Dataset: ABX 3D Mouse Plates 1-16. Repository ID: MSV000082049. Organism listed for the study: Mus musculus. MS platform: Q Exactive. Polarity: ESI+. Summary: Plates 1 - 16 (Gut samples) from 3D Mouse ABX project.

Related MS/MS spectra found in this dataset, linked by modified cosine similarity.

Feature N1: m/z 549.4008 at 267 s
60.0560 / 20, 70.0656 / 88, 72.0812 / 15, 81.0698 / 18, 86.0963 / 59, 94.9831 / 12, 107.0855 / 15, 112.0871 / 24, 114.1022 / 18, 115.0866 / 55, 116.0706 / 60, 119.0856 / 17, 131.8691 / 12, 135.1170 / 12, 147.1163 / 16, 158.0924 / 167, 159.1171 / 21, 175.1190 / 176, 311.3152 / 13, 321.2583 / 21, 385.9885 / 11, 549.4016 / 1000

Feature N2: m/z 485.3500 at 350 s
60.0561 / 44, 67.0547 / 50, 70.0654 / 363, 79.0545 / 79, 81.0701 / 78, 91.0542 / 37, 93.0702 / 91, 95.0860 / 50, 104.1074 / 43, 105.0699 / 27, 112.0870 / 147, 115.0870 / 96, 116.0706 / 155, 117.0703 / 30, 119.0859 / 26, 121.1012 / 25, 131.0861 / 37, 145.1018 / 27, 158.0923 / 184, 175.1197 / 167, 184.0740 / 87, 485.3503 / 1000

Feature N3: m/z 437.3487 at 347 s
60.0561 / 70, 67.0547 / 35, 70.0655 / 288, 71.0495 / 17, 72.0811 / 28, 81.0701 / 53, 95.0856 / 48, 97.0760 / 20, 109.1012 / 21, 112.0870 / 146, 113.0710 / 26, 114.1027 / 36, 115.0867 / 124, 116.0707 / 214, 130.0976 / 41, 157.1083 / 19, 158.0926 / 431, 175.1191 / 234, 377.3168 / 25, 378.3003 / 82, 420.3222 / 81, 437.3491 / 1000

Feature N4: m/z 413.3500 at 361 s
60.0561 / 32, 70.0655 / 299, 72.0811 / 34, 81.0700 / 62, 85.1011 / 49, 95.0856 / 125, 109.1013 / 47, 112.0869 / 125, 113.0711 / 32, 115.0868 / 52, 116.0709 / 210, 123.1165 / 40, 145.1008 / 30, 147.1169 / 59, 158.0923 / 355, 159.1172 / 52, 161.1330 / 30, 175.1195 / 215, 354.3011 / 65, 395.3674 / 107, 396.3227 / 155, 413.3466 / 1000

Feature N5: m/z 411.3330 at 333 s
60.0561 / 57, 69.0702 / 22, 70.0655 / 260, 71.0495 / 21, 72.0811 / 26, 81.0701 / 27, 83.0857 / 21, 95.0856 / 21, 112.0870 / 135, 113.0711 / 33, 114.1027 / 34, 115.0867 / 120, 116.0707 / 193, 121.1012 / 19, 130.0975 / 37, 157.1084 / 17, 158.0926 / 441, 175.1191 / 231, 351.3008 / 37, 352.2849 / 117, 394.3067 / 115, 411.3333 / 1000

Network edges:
N3 - N5: 26.0157 (+C2H2)
N4 - N5: 2.0170 (+H2)
N2 - N3: 48.0013 (+C4)
N1 - N3: 112.0520 (+C6H8O2)

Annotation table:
N5: Main product ions: 175.1191 C6H15N4O2+, 158.0926 C6H12N3O2+, 116.0707 C5H10NO2+, 70.0655 C4H8N+. Lipid FA 16:1 amide of arginine (C22H42N4O3, [M+H]+), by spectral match. Double-bond position and branching are not determined.
N3: Likely formula C24H44N4O3 ([M+H]+, ion C24H45N4O3+).
N4: Formula C22H44N4O3, ion [M+H]+. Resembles C16:0 N-Acyl Arginine (CCCCCCCCCCCCCCCC(=O)NC(CCCNC(=N)N)C(=O)O) but not peak for peak; possibly an isomer. Chain, branch and double-bond positions are not determined.
N2: [M+H]+ of C28H44N4O3. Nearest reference: FA 22:6 amide of arginine; the fit is partial. Double-bond position and branching are not determined.
N1: Level 3: related to the [M+H-H2O]+ ion of Arg-CA, CC(CCC(=O)NC(CCCN=C(N)N)C(=O)O)C1CCC2C3C(O)CC4CC(O)CCC4(C)C3CC(O)C12C, with +H2 (+2.0157 Da). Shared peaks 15, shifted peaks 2. Ion formula C30H53N4O5+. The formula is firmer than the structure.
